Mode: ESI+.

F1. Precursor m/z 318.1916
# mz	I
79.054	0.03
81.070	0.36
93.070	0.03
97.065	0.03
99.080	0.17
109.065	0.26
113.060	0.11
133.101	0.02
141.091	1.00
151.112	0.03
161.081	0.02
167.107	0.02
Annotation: Likely formula C15H24O6 ([M+NH4]+, ion C15H28NO6+). Estimated probability 0.98. tR 552 s.
Assigned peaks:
  81.070 C6H9+
  99.080 C6H11O+
  109.065 C7H9O+
  113.060 C6H9O2+
  141.091 C8H13O2+

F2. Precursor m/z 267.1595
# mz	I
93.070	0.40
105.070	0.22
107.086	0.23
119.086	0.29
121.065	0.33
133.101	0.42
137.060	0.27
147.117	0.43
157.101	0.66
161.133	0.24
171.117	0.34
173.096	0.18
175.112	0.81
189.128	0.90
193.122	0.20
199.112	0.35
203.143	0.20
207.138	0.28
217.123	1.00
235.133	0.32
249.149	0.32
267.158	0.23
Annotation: The ion is C15H23O4+. Estimated probability 1.00. tR 554 s.
Assigned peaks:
  93.070 C7H9+
  105.070 C8H9+
  107.086 C8H11+
  119.086 C9H11+
  121.065 C8H9O+
  133.101 C10H13+
  137.060 C8H9O2+
  147.117 C11H15+
  157.101 C12H13+
  161.133 C12H17+
  171.117 C13H15+ loss of C2H8O4
  173.096 C12H13O+ loss of C3H10O3
  175.112 C12H15O+ loss of C3H8O3
  189.128 C13H17O+ loss of C2H6O3
  193.122 C12H17O2+ loss of C3H6O2
  199.112 C14H15O+ loss of CH8O3
  203.143 C14H19O+ loss of CH2O2 + H2O
  207.138 C13H19O2+ loss of C2H4O2
  217.123 C14H17O2+ loss of CH6O2
  235.133 C14H19O3+ loss of CH4O
  249.149 C15H21O3+ loss of H2O
  267.158 precursor

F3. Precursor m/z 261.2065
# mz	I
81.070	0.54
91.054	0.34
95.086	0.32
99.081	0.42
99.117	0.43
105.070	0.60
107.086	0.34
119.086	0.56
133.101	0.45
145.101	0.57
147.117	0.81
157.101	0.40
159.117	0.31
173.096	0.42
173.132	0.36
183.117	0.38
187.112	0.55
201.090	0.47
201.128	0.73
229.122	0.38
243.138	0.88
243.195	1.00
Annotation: Likely formula C14H28O4 ([M+H]+, ion C14H29O4+). Likely class: Fatty Acyls. Estimated probability 0.98. tR 555 s.
Assigned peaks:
  81.070 C6H9+
  91.054 C7H7+
  95.086 C7H11+
  99.081 C6H11O+
  99.117 C7H15+
  105.070 C8H9+
  107.086 C8H11+
  119.086 C9H11+
  133.101 C10H13+
  145.101 C11H13+
  147.117 C11H15+
  159.117 C12H15+
  173.132 C13H17+ loss of CH12O4
  243.195 C14H27O3+ loss of H2O

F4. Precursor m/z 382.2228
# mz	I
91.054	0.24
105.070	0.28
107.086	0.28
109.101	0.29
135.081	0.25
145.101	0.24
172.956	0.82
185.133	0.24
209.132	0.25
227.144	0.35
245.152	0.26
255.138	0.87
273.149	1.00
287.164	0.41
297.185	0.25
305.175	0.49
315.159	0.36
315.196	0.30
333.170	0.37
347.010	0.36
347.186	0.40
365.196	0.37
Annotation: Likely formula C20H28O6 ([M+NH4]+, ion C20H32NO6+). Estimated probability 0.96. tR 555 s.
Assigned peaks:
  91.054 C7H7+
  105.070 C8H9+
  107.086 C8H11+
  109.101 C8H13+
  135.081 C9H11O+
  145.101 C11H13+
  185.133 C14H17+
  209.132 C16H17+
  255.138 C17H19O2+
  273.149 C17H21O3+
  287.164 C18H23O3+ loss of C2H9NO3
  305.175 C18H25O4+ loss of C2H7NO2
  315.159 C19H23O4+ loss of CH9NO2
  333.170 C19H25O5+ loss of CH7NO
  347.186 C20H27O5+ loss of H2O + NH3
  365.196 C20H29O6+ loss of NH3

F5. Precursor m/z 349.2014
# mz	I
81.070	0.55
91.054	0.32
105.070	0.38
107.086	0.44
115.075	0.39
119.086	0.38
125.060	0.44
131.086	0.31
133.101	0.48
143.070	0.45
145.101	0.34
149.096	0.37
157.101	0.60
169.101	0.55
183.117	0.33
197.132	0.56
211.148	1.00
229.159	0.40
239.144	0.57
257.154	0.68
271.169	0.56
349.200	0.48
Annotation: The ion is C20H29O5+. Estimated probability 1.00. tR 558 s.
Assigned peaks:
  81.070 C6H9+
  91.054 C7H7+
  105.070 C8H9+
  107.086 C8H11+
  115.075 C6H11O2+
  119.086 C9H11+
  125.060 C7H9O2+
  131.086 C10H11+
  133.101 C10H13+
  143.070 C7H11O3+
  145.101 C11H13+
  149.096 C10H13O+
  157.101 C12H13+
  169.101 C13H13+
  183.117 C14H15+
  197.132 C15H17+
  211.148 C16H19+
  229.159 C16H21O+
  239.144 C17H19O+
  257.154 C17H21O2+ loss of C3H8O3
  271.169 C18H23O2+ loss of C2H6O3
  349.200 precursor

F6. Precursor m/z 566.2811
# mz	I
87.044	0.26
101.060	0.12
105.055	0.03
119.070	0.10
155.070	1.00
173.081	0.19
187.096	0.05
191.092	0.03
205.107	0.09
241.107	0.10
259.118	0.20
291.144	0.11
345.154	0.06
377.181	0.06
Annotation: Likely formula C25H40O13 ([M+NH4]+, ion C25H44NO13+). Likely class: Carboxylic acids and derivatives. Estimated probability 0.99. tR 559 s.
Candidates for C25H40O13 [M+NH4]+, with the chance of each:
  COC(=O)CC(C)OC(=O)CC(C)OC(=O)CC(C)OC(=O)CC(C)OC(=O)CC(C)OC(=O)CC(C)O (in silico), p=0.16
  something else, p=0.84
Assigned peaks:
  87.044 C4H7O2+
  101.060 C5H9O2+
  119.070 C5H11O3+
  155.070 C8H11O3+
  173.081 C8H13O4+
  187.096 C9H15O4+
  205.107 C9H17O5+
  241.107 C12H17O5+
  259.118 C12H19O6+
  291.144 C13H23O7+
  345.154 C16H25O8+
  377.181 C17H29O9+

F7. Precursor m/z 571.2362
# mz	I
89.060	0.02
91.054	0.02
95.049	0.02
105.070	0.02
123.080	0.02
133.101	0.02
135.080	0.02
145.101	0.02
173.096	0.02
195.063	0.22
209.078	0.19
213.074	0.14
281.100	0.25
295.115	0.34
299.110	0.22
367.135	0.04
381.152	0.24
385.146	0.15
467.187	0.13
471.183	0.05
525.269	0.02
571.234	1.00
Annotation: Likely formula C25H40O13 ([M+Na]+, ion C25H40NaO13+). Likely class: Carboxylic acids and derivatives. Estimated probability 0.97. tR 559 s.
Candidates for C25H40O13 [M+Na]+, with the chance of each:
  COC(=O)CC(C)OC(=O)CC(C)OC(=O)CC(C)OC(=O)CC(C)OC(=O)CC(C)OC(=O)CC(C)O (in silico), p=0.18
  CCC(O)C(=O)OC(CC)C(=O)OC(CC)C(=O)OC(CC)C(=O)OC(CC)C(=O)OC(CC)C(=O)OC, p=0.04
  something else, p=0.78
Assigned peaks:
  89.060 C4H9O2+
  91.054 C7H7+
  95.049 C6H7O+
  105.070 C8H9+
  123.080 C8H11O+
  133.101 C10H13+
  135.080 C9H11O+
  145.101 C11H13+
  173.096 C12H13O+
  195.063 C8H12NaO4+
  209.078 C9H14NaO4+
  213.074 C8H14NaO5+
  281.100 C12H18NaO6+
  295.115 C13H20NaO6+
  299.110 C12H20NaO7+
  367.135 C16H24NaO8+
  381.152 C17H26NaO8+
  385.146 C16H26NaO9+
  471.183 C20H32NaO11+
  571.234 precursor

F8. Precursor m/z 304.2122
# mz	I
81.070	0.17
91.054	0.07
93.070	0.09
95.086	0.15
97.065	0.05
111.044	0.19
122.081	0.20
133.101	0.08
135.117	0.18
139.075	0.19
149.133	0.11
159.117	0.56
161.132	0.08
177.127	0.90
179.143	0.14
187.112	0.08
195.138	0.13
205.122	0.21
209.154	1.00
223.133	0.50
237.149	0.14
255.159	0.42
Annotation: The ion is C15H30NO5+. Estimated probability 1.00. tR 560 s.
Assigned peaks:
  81.070 C6H9+
  91.054 C7H7+
  93.070 C7H9+
  95.086 C7H11+
  97.065 C6H9O+
  111.044 C6H7O2+
  133.101 C10H13+
  135.117 C10H15+
  139.075 C8H11O2+
  149.133 C11H17+
  159.117 C12H15+
  161.132 C12H17+
  177.127 C12H17O+
  179.143 C12H19O+
  187.112 C13H15O+
  195.138 C12H19O2+
  205.122 C13H17O2+ loss of C2H13NO3
  209.154 C13H21O2+ loss of C2H9NO3
  223.133 C13H19O3+ loss of C2H11NO2
  237.149 C14H21O3+ loss of CH9NO2
  255.159 C14H23O4+ loss of CH7NO

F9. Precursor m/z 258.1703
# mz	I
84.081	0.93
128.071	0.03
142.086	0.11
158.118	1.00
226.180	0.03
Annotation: The ion is C13H24NO4+. Estimated probability 1.00. tR 563 s.
Assigned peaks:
  84.081 C5H10N+
  142.086 C7H12NO2+
  158.118 C8H16NO2+

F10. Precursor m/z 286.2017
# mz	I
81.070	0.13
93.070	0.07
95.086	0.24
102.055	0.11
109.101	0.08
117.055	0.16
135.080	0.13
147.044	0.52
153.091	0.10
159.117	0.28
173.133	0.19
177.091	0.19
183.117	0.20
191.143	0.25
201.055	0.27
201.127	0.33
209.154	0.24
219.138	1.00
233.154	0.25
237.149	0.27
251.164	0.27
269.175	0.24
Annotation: Likely formula C15H24O4 ([M+NH4]+, ion C15H28NO4+). Estimated probability 0.98. tR 566 s.
Assigned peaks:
  81.070 C6H9+
  93.070 C7H9+
  95.086 C7H11+
  109.101 C8H13+
  117.055 C5H9O3+
  135.080 C9H11O+
  147.044 C9H7O2+
  153.091 C9H13O2+
  159.117 C12H15+
  173.133 C13H17+
  183.117 C14H15+
  191.143 C13H19O+ loss of C2H9NO3
  201.127 C14H17O+ loss of CH11NO3
  209.154 C13H21O2+ loss of C2H7NO2
  219.138 C14H19O2+ loss of CH9NO2
  233.154 C15H21O2+ loss of 2 H2O + NH3
  237.149 C14H21O3+ loss of CH7NO
  251.164 C15H23O3+ loss of H2O + NH3
  269.175 C15H25O4+ loss of NH3

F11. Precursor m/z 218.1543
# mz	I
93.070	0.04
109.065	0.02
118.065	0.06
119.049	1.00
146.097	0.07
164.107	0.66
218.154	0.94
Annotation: Likely formula C14H19NO ([M+H]+, ion C14H20NO+). Likely class: Benzene and substituted derivatives. Estimated probability 0.98. tR 568 s.
Assigned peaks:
  118.065 C8H8N+
  119.049 C8H7O+ loss of C6H13N
  146.097 C10H12N+ loss of C4H8O
  164.107 C10H14NO+ loss of C4H6
  218.154 precursor

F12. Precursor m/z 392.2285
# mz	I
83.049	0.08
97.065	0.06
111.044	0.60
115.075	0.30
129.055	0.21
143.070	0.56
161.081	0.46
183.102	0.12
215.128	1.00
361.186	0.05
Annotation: Likely formula C18H30O8 ([M+NH4]+, ion C18H34NO8+). Estimated probability 1.00. tR 569 s.
Candidates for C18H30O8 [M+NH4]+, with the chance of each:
  COC(=O)CCCCC(=O)OCCCCOC(=O)CCCCC(=O)OC, p=0.31
  something else, p=0.69
Assigned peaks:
  83.049 C5H7O+
  97.065 C6H9O+
  111.044 C6H7O2+
  115.075 C6H11O2+
  129.055 C6H9O3+
  143.070 C7H11O3+
  161.081 C7H13O4+
  183.102 C10H15O3+
  215.128 C11H19O4+
  361.186 C17H29O8+ loss of CH5N

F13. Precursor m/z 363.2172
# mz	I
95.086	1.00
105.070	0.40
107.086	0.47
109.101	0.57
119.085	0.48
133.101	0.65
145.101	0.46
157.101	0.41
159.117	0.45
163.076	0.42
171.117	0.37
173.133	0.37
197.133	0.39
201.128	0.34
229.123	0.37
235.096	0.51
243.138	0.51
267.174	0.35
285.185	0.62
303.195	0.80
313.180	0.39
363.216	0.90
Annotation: Likely formula C21H30O5 ([M+H]+, ion C21H31O5+). Estimated probability 0.87. tR 570 s.
Assigned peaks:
  95.086 C7H11+
  105.070 C8H9+
  107.086 C8H11+
  109.101 C8H13+
  119.085 C9H11+
  133.101 C10H13+
  145.101 C11H13+
  157.101 C12H13+
  159.117 C12H15+
  163.076 C10H11O2+
  171.117 C13H15+
  173.133 C13H17+
  197.133 C15H17+
  201.128 C14H17O+
  229.123 C15H17O2+
  235.096 C13H15O4+
  243.138 C16H19O2+
  267.174 C19H23O+ loss of C2H8O4
  285.185 C19H25O2+ loss of C2H6O3
  303.195 C19H27O3+ loss of C2H4O2
  313.180 C20H25O3+ loss of CH6O2
  363.216 precursor

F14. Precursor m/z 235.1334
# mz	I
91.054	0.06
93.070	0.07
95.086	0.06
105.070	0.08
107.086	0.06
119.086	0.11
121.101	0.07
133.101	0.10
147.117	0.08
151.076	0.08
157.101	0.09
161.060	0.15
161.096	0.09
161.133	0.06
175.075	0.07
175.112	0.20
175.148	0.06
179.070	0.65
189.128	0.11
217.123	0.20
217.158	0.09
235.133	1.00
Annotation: Likely formula C14H18O3 ([M+H]+, ion C14H19O3+). Estimated probability 0.73. tR 570 s.
Assigned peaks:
  91.054 C7H7+
  93.070 C7H9+
  95.086 C7H11+
  105.070 C8H9+
  107.086 C8H11+
  119.086 C9H11+
  121.101 C9H13+
  133.101 C10H13+
  147.117 C11H15+ loss of C3H4O3
  151.076 C9H11O2+ loss of C5H8O
  157.101 C12H13+ loss of C2H6O3
  161.060 C10H9O2+ loss of C4H10O
  161.096 C11H13O+ loss of C3H6O2
  161.133 C12H17+ loss of C2H2O3
  175.075 C11H11O2+ loss of C3H8O
  175.112 C12H15O+ loss of C2H4O2
  179.070 C10H11O3+ loss of C4H8
  189.128 C13H17O+ loss of CH2O2
  217.123 C14H17O2+ loss of H2O
  235.133 precursor

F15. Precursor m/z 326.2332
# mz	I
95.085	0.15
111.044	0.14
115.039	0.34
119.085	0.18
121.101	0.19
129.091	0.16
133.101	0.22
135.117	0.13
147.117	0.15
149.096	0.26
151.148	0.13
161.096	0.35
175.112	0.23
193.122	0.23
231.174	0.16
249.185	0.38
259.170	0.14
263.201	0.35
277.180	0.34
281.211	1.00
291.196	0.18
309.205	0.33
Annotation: The ion is C18H32NO4+. Estimated probability 0.98. tR 570 s.
Assigned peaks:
  95.085 C7H11+
  111.044 C6H7O2+
  115.039 C5H7O3+
  119.085 C9H11+
  121.101 C9H13+
  129.091 C7H13O2+
  133.101 C10H13+
  135.117 C10H15+
  147.117 C11H15+
  149.096 C10H13O+
  151.148 C11H19+
  161.096 C11H13O+
  175.112 C12H15O+
  193.122 C12H17O2+
  231.174 C16H23O+ loss of C2H9NO3
  249.185 C16H25O2+ loss of C2H7NO2
  259.170 C17H23O2+ loss of CH9NO2
  263.201 C17H27O2+ loss of CH5NO2
  277.180 C17H25O3+ loss of CH7NO
  281.211 C17H29O3+ loss of CH3NO
  291.196 C18H27O3+ loss of H2O + NH3
  309.205 C18H29O4+ loss of NH3

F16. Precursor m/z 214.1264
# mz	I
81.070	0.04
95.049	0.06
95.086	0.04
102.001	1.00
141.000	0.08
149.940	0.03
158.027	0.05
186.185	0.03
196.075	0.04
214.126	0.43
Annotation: Best structure, with high confidence: Octhilinone, CCCCCCCCn1sccc1=O (C11H19NOS, [M+H]+). Estimated probability 0.91. tR 571 s.
Candidates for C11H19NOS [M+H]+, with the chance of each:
  Octhilinone, CCCCCCCCn1sccc1=O, p=0.91
  something else, p=0.09
Assigned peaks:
  95.049 C6H7O+
  95.086 C7H11+
  102.001 C3H4NOS+
  214.126 precursor

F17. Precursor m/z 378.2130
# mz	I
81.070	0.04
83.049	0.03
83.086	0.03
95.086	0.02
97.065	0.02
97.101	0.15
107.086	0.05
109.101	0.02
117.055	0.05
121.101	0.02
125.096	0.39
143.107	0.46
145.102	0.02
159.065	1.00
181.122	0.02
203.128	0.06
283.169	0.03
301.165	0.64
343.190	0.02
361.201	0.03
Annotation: Likely formula C17H28O8 ([M+NH4]+, ion C17H32NO8+). Likely class: Glycerolipids. Estimated probability 1.00. tR 572 s.
Assigned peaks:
  97.101 C7H13+
  107.086 C8H11+
  117.055 C5H9O3+
  125.096 C8H13O+
  143.107 C8H15O2+
  159.065 C7H11O4+
  203.128 C10H19O4+
  301.165 C15H25O6+ loss of C2H7NO2

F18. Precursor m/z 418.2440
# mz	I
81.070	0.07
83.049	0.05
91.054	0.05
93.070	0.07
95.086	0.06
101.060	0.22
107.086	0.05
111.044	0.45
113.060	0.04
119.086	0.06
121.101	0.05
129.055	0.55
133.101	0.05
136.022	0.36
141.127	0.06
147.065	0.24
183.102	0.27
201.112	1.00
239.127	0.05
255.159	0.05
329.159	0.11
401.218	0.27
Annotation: The ion is C20H36NO8+. Estimated probability 1.00. tR 573 s.
Assigned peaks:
  81.070 C6H9+
  83.049 C5H7O+
  91.054 C7H7+
  93.070 C7H9+
  95.086 C7H11+
  101.060 C5H9O2+
  107.086 C8H11+
  111.044 C6H7O2+
  113.060 C6H9O2+
  119.086 C9H11+
  121.101 C9H13+
  129.055 C6H9O3+
  133.101 C10H13+
  141.127 C9H17O+
  147.065 C6H11O4+
  183.102 C10H15O3+
  201.112 C10H17O4+
  239.127 C13H19O4+
  255.159 C14H23O4+
  329.159 C16H25O7+ loss of C4H11NO
  401.218 C20H33O8+ loss of NH3

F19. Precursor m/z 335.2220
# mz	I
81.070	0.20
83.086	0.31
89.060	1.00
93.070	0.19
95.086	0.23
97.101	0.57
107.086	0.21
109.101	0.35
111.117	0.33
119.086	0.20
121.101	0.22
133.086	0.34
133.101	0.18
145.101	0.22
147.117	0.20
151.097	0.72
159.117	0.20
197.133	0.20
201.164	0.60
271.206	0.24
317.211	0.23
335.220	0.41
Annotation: The ion is C20H31O4+. Estimated probability 1.00. tR 574 s.
Assigned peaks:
  81.070 C6H9+
  83.086 C6H11+
  93.070 C7H9+
  95.086 C7H11+
  97.101 C7H13+
  107.086 C8H11+
  109.101 C8H13+
  111.117 C8H15+
  119.086 C9H11+
  121.101 C9H13+
  133.101 C10H13+
  145.101 C11H13+
  147.117 C11H15+
  151.097 C6H15O4+
  159.117 C12H15+
  201.164 C15H21+
  271.206 C19H27O+ loss of CH2O2 + H2O
  317.211 C20H29O3+ loss of H2O
  335.220 precursor

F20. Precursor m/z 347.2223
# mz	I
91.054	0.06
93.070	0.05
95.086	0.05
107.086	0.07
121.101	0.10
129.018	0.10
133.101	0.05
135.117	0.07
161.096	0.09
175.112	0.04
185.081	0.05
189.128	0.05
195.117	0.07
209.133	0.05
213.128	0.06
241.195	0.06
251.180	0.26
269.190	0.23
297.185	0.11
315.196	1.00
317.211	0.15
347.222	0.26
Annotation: Likely formula C21H30O4 ([M+H]+, ion C21H31O4+). Estimated probability 0.95. tR 576 s.
Assigned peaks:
  91.054 C7H7+
  93.070 C7H9+
  95.086 C7H11+
  107.086 C8H11+
  121.101 C9H13+
  129.018 C5H5O4+
  133.101 C10H13+
  135.117 C10H15+
  161.096 C11H13O+
  175.112 C12H15O+
  185.081 C9H13O4+
  189.128 C13H17O+
  213.128 C15H17O+
  241.195 C18H25+
  251.180 C19H23+ loss of C2H8O4
  269.190 C19H25O+ loss of C2H6O3
  297.185 C20H25O2+ loss of CH6O2
  315.196 C20H27O3+ loss of CH4O
  317.211 C20H29O3+ loss of CH2O
  347.222 precursor

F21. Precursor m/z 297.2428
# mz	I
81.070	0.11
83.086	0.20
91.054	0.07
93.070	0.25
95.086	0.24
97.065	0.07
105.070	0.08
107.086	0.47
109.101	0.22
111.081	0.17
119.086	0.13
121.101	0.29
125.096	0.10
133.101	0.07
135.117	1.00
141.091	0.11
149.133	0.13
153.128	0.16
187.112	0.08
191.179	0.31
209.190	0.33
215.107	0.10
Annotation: The ion is C18H33O3+. Estimated probability 1.00. tR 579 s.
Assigned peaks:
  81.070 C6H9+
  83.086 C6H11+
  91.054 C7H7+
  93.070 C7H9+
  95.086 C7H11+
  97.065 C6H9O+
  105.070 C8H9+
  107.086 C8H11+
  109.101 C8H13+
  111.081 C7H11O+
  119.086 C9H11+
  121.101 C9H13+
  125.096 C8H13O+
  133.101 C10H13+
  135.117 C10H15+
  141.091 C8H13O2+
  149.133 C11H17+
  153.128 C10H17O+
  191.179 C14H23+
  209.190 C14H25O+ loss of C4H8O2

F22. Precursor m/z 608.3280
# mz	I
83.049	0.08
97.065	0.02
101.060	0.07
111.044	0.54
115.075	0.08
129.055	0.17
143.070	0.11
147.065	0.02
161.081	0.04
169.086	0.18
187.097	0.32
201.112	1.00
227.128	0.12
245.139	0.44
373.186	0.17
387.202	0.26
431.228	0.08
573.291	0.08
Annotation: Likely formula C28H46O13 ([M+NH4]+, ion C28H50NO13+). Estimated probability 0.99. tR 579 s.
Assigned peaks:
  83.049 C5H7O+
  101.060 C5H9O2+
  111.044 C6H7O2+
  115.075 C6H11O2+
  129.055 C6H9O3+
  143.070 C7H11O3+
  161.081 C7H13O4+
  169.086 C9H13O3+
  187.097 C9H15O4+
  201.112 C10H17O4+
  227.128 C12H19O4+
  245.139 C12H21O5+
  373.186 C18H29O8+
  387.202 C19H31O8+
  431.228 C21H35O9+
  573.291 C28H45O12+ loss of H2O + NH3

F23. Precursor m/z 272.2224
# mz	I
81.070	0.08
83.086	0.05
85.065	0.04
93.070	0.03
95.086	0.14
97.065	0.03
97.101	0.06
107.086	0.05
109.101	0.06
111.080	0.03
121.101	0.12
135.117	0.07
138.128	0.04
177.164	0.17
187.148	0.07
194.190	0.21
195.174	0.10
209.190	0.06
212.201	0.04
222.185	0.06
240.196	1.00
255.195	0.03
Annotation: The ion is C15H30NO3+. Estimated probability 1.00. tR 579 s.
Assigned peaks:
  81.070 C6H9+
  83.086 C6H11+
  85.065 C5H9O+
  95.086 C7H11+
  97.101 C7H13+
  107.086 C8H11+
  109.101 C8H13+
  121.101 C9H13+
  135.117 C10H15+
  138.128 C9H16N+
  177.164 C13H21+ loss of C2H9NO3
  187.148 C14H19+ loss of CH11NO3
  194.190 C13H24N+ loss of C2H6O3
  195.174 C13H23O+ loss of C2H7NO2
  209.190 C14H25O+ loss of CH5NO2
  222.185 C14H24NO+ loss of CH6O2
  240.196 C14H26NO2+ loss of CH4O

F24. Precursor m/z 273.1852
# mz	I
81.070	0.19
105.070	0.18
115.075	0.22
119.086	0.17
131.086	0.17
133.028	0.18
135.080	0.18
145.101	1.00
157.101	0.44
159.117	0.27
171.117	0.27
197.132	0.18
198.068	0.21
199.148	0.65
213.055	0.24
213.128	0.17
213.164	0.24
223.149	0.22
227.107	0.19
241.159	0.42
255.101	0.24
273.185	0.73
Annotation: The ion is C18H25O2+. Estimated probability 0.96. tR 584 s.
Assigned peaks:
  81.070 C6H9+
  105.070 C8H9+
  115.075 C6H11O2+
  119.086 C9H11+
  131.086 C10H11+
  133.028 C8H5O2+
  135.080 C9H11O+
  145.101 C11H13+
  157.101 C12H13+
  159.117 C12H15+
  171.117 C13H15+
  197.132 C15H17+ loss of C3H8O2
  199.148 C15H19+ loss of C3H6O2
  213.128 C15H17O+ loss of C3H8O
  213.164 C16H21+ loss of C2H4O2
  223.149 C17H19+ loss of CH6O2
  241.159 C17H21O+ loss of CH4O
  273.185 precursor

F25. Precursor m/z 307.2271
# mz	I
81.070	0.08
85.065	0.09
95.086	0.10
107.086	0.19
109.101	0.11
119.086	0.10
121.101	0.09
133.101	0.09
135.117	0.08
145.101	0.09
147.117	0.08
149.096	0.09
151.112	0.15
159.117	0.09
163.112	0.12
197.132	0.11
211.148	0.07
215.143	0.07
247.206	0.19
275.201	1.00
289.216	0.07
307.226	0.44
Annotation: The ion is C19H31O3+. Estimated probability 1.00. tR 584 s.
Assigned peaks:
  81.070 C6H9+
  85.065 C5H9O+
  95.086 C7H11+
  107.086 C8H11+
  109.101 C8H13+
  119.086 C9H11+
  121.101 C9H13+
  133.101 C10H13+
  135.117 C10H15+
  145.101 C11H13+
  147.117 C11H15+
  149.096 C10H13O+
  151.112 C10H15O+
  159.117 C12H15+
  163.112 C11H15O+
  211.148 C16H19+ loss of C3H12O3
  247.206 C17H27O+ loss of C2H4O2
  275.201 C18H27O2+ loss of CH4O
  289.216 C19H29O2+ loss of H2O
  307.226 precursor

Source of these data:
Source given for the study: environmental samples
Acquired on: Q Exactive
Preparation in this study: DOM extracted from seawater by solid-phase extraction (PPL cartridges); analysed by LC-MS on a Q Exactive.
Extract: solid-phase extraction (PPL)
Method: Q Exactive LC-MS
Setting: coral reef
Material: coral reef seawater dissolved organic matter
Study: DOM - Curacao Coral Reef
